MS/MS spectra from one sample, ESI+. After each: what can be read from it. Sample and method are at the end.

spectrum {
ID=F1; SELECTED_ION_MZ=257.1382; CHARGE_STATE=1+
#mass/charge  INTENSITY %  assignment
105.0336  14  C7H5O+
105.0706  22  C8H9+
133.0654  55  C9H9O+
134.0654  10
137.0600  100  C8H9O2+
149.0607  11
163.0738  18
165.0899  80  C10H13O2+ loss of C3H8O3
166.0923  19
168.0698  16
183.1022  27  C10H15O3+ loss of C3H6O2
203.1067  16  C13H15O2+ loss of 3 H2O
219.1205  10
221.1157  18
237.0774  11
239.1237  16
245.0637  12
257.1393  17  C13H21O5+ precursor
}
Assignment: Composition C13H21O5+; not identified further. It comes off at 127 s.

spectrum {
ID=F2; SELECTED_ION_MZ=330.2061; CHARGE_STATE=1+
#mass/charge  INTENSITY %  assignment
105.0339  5  C7H5O+
123.0417  10
131.0441  5
149.0591  100  C9H9O2+
150.0620  11
151.1091  4
163.0743  4  C10H11O2+
201.0795  4
215.0749  4
219.0544  9
237.0641  9
293.2092  8
294.2120  5
295.2318  6
311.2207  8
321.1208  8
328.3193  5
330.2056  94  C20H28NO3+ precursor
}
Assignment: Composition C20H28NO3+; not identified further. It comes off at 284 s.

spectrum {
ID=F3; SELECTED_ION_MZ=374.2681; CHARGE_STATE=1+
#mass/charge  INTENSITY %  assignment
95.0880  2
107.0491  2  C7H7O+
123.0443  28  C7H7O2+
124.0480  2
131.0872  3
149.0597  7  C9H9O2+
164.0794  1
252.2287  2
273.1886  1
301.1797  7  C19H25O3+ loss of C4H11N
302.1797  1
309.7062  1
336.1923  1
354.6560  2
356.2993  2
357.2515  1
372.2550  1
374.2691  100  C23H36NO3+ precursor
}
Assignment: Composition C23H36NO3+; not identified further. It comes off at 343 s.

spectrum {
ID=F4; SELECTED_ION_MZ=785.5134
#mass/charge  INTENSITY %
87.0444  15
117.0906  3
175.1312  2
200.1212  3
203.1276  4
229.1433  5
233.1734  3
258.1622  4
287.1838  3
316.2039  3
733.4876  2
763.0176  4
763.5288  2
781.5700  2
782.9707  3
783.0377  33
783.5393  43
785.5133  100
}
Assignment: No confident match or formula. It comes off at 533 s.

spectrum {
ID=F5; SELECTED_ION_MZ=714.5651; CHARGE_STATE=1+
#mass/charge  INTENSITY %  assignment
81.0297  8
117.0925  11
121.0943  9
147.1138  11
163.1092  10
175.1525  11
189.1651  9
201.1607  12
215.1783  10  C16H23+
336.7392  11
339.2690  28  C24H35O+
412.3658  9
414.3005  100  C26H40NO3+
415.3027  41
416.3081  15
431.3158  10  C27H43O4+
697.1909  10
711.5276  11
}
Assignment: Composition C44H76NO6+; not identified further. Class: Steroids and steroid derivatives. It comes off at 542 s.

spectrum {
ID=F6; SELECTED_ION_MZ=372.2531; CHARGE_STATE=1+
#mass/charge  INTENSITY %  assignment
81.0342  2  C5H5O+
105.0444  2
123.0437  24  C7H7O2+
131.0465  4
137.0244  7
149.0587  12  C9H9O2+
161.0587  3  C10H9O2+
163.0764  7
175.0755  3  C11H11O2+
177.1285  2
255.1394  3
269.1635  3
271.1630  3
272.1723  3
299.1719  6
342.2202  2
365.2263  3
372.2520  100  C23H34NO3+ precursor
}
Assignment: Composition C23H34NO3+; not identified further. It comes off at 333 s.

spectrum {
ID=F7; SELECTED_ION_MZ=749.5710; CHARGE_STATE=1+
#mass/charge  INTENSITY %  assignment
119.0901  4
163.1471  4  C12H19+
243.2093  3
261.1818  5
321.2574  4  C24H33+
323.0875  7
339.2665  3
357.2102  5
357.2792  100  C24H37O2+
358.2810  18
367.1103  3
401.2863  5
445.3047  5
731.5036  12
731.5538  5
746.5010  4
747.4144  3
747.5184  5
}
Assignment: Composition C48H77O6+; not identified further. It comes off at 465 s.

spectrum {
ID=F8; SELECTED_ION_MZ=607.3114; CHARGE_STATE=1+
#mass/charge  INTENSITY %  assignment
126.0898  6
180.1012  34  C10H14NO2+
181.1066  7
256.1551  5  C13H22NO4+
257.1256  6
287.1389  8  C16H19N2O3+
289.1552  9  C16H21N2O3+
299.1339  5  C12H19N4O5+
301.1557  22  C17H21N2O3+
303.1654  31  C12H23N4O5+
315.1346  31  C17H19N2O4+
316.1348  4
317.1512  100  C20H19N3O+•
318.1539  22
482.2300  18
483.2284  7  C30H31N2O4+
605.3203  4
607.3076  28  C33H43N4O7+ precursor
}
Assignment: C33H43N4O7+; most likely C33H42N4O7 as [M+H]+. No structure assigned. Class: Tetrapyrroles and derivatives. It comes off at 221 s.
Candidates for C33H42N4O7 [M+H]+, with the chance of each: C=CC1=C(C)C(Cc2[nH]c(Cc3[nH]c(C=C4NC(=O)C(C)C4CC)c(C)c3CCC(=O)O)c(CC(O)C(=O)O)c2C)NC1=O, p=0.08; C=CC1=C(C)C(Cc2[nH]c(Cc3[nH]c(C=C4NC(=O)C(C)C4CCO)c(C)c3CCC(=O)O)c(CCC(=O)O)c2C)NC1=O, p=0.04; C=CC1=C(C)C(Cc2[nH]c(Cc3[nH]c(C=C4NC(=O)C(C)C4C(C)O)c(C)c3CCC(=O)O)c(CCC(=O)O)c2C)NC1=O, p=0.04; CC=C1C(=O)NC(Cc2[nH]c(Cc3[nH]c(C=C4NC(=O)C(C)C4CC)c(C)c3CCC(=O)O)c(CCC(=O)O)c2C)C1=CO, p=0.03; something else, p=0.81

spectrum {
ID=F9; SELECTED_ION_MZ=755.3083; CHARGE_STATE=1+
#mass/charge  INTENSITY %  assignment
147.0789  2
167.0871  2
169.1017  2  C13H13+
170.1041  2
195.1157  4  C15H15+
253.1576  6  C18H21O+
313.1756  4  C18H26NaO3+
365.1371  4
395.1826  3  C22H28NaO5+
467.2211  2
476.2678  2
515.2291  3  C19H40NaO14+
575.2466  6  C28H40NaO11+
635.2695  5
636.2688  3
695.2879  19  C32H48NaO15+ loss of C2H4O2
696.2886  6
755.3080  100  C34H52NaO17+ precursor
}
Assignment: Composition C34H52NaO17+; not identified further. It comes off at 288 s.

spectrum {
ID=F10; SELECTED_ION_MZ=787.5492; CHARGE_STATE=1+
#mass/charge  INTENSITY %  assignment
86.1010  3
101.0698  4
165.1148  2
219.1327  2
337.1027  2  C18H18NaO5+
355.2686  5
356.2708  2
357.2829  2
395.2544  34  C24H36NaO3+
396.2611  6  C24H37NaO3+•
551.3106  4
730.5494  2
767.5855  2
776.4888  2
783.5414  2
784.5755  2
785.5618  8
787.5493  100  C48H76NaO7+ precursor
}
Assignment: Composition C48H76NaO7+; not identified further. This ion alone may not settle the call. It comes off at 464 s.

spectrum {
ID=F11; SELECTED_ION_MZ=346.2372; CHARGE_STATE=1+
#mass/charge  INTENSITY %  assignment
95.0887  3
101.0618  3
107.0863  3  C8H11+
119.0900  3
123.0442  42  C7H7O2+
149.0583  7
151.1153  3
161.0923  3
163.0739  5
164.0811  4
175.0721  3
177.0939  3
196.0947  3
201.0908  3  C13H13O2+
203.1076  3
269.1014  3
273.1475  10  C17H21O3+ loss of C4H11N
346.2363  100  C21H32NO3+ precursor
}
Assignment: Composition C21H32NO3+; not identified further. It comes off at 308 s.

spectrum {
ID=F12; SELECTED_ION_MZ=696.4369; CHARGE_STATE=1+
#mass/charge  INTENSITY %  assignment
89.0594  23  C4H9O2+ (*CCOCCO)
133.0864  26  C6H13O3+ (*CCOCCOCCO)
149.0583  5
177.1100  17
221.1335  4
245.0602  3  C17H9O2+
263.0806  5
320.1930  3
337.1116  3  C13H21O10+
349.1669  3  C22H23NO3+•
353.2008  3
381.2182  2
415.1596  9
457.6940  3
513.1470  6
679.4114  24  C30H63O16+ loss of NH3
680.4160  6
696.4370  100  C30H66NO16+ precursor
}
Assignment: C30H62O16, seen as [M+NH4]+; assigned to HO-PEG15-OH, OCCOCCOCCOCCOCCOCCOCCOCCOCCOCCOCCOCCOCCOCCOCCO. It comes off at 177 s.
Candidates for C30H62O16 [M+NH4]+, with the chance of each: HO-PEG15-OH, OCCOCCOCCOCCOCCOCCOCCOCCOCCOCCOCCOCCOCCOCCOCCO, p=0.94; something else, p=0.06

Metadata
Source: Homo sapiens
Mass spectrometer: maXis
Study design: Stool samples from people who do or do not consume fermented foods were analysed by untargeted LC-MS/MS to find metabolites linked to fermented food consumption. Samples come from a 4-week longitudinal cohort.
This injection: material: feces
Project: Danone fermentation study
